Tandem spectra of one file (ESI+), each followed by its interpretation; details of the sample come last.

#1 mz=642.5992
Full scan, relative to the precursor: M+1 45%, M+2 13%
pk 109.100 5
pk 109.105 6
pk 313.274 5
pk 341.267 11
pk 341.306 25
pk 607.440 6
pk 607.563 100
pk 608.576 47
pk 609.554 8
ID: [M+NH4]+ of DG 18:0_18:0, C39H76O5 (rule-based lipid annotation). Elutes at 6.6 min. Energy setting: 20.
Annotated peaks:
- 313.274: C19H37O3+
- 341.306: C21H41O3+
- 607.563: C39H75O4+ (H2O + NH3 lost)

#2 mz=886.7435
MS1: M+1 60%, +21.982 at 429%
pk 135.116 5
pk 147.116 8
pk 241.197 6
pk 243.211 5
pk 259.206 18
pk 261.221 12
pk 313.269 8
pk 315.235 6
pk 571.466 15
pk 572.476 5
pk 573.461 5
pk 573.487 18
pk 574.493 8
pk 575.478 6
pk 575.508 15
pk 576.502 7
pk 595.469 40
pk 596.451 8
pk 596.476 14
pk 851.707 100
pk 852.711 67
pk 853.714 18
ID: Ion formula C55H100NO7+; adduct and structure open. Class: Glycerolipids. Estimated probability 0.98. Elutes at 6.6 min. Energy setting: 20.
Annotated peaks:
- 147.116: C11H15+
- 243.211: C18H27+
- 259.206: C18H27O+
- 261.221: C18H29O+
- 573.487: C37H65O4+
- 576.502: C36H66NO4+
- 596.451: C34H62NO7+
- 851.707: C55H95O6+ (H2O + NH3 lost)
- 852.711: C54H94NO6+ (CH6O lost)

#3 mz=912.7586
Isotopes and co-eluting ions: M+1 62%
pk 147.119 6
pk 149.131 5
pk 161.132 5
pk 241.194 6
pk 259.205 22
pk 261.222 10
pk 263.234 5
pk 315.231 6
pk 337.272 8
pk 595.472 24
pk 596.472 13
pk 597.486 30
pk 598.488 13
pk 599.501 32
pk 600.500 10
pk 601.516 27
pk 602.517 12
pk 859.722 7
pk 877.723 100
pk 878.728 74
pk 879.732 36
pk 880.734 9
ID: Ion formula C57H102NO7+; adduct and structure open. Class: Glycerolipids. Estimated probability 0.99. Elutes at 6.7 min. Energy setting: 20.
Annotated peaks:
- 161.132: C12H17+
- 241.194: C18H25+
- 259.205: C18H27O+
- 261.222: C18H29O+
- 315.231: C21H31O2+
- 337.272: C21H37O3+
- 595.472: C39H63O4+
- 597.486: C39H65O4+
- 599.501: C39H67O4+
- 600.500: C38H66NO4+
- 601.516: C39H69O4+
- 859.722: C57H95O5+ (2 H2O + NH3 lost)
- 877.723: C57H97O6+ (H2O + NH3 lost)
- 878.728: C56H96NO6+ (CH6O lost)

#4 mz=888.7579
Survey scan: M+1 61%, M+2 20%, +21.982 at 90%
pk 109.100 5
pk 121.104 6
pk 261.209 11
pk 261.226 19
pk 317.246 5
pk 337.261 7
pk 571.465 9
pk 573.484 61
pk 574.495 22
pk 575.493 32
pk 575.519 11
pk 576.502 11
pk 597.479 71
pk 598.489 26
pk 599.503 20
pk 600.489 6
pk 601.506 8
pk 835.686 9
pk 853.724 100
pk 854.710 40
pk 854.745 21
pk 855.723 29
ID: Ion formula C55H102NO7+; adduct and structure open. Class: Glycerolipids. Estimated probability 0.97. Elutes at 6.8 min. Energy setting: 20.
Annotated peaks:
- 109.100: C8H13+
- 261.209: C17H27NO+•
- 317.246: C21H33O2+
- 573.484: C37H65O4+
- 574.495: C37H66O4+•
- 575.493: C36H65NO4+•
- 576.502: C36H66NO4+
- 599.503: C39H67O4+
- 853.724: C55H97O6+ (H2O + NH3 lost)

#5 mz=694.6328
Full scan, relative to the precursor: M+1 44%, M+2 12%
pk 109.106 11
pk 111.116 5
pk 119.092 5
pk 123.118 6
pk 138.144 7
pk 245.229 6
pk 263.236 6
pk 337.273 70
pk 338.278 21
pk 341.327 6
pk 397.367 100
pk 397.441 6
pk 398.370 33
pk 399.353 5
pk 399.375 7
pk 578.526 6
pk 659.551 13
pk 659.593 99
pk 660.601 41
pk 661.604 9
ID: Lipid: DG 18:2_22:0 (C43H80O5, [M+NH4]+). Elutes at 6.8 min. Energy setting: 20.
Annotated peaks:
- 111.116: C8H15+
- 263.236: C18H31O+
- 337.273: C21H37O3+
- 397.367: C25H49O3+
- 397.441: C27H57O+

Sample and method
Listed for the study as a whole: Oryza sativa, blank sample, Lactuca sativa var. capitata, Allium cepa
Mass spectrometer: Waters Xevo G2 Q-Tof
Run details: tissue: seed; organism: Glycine max
Dataset: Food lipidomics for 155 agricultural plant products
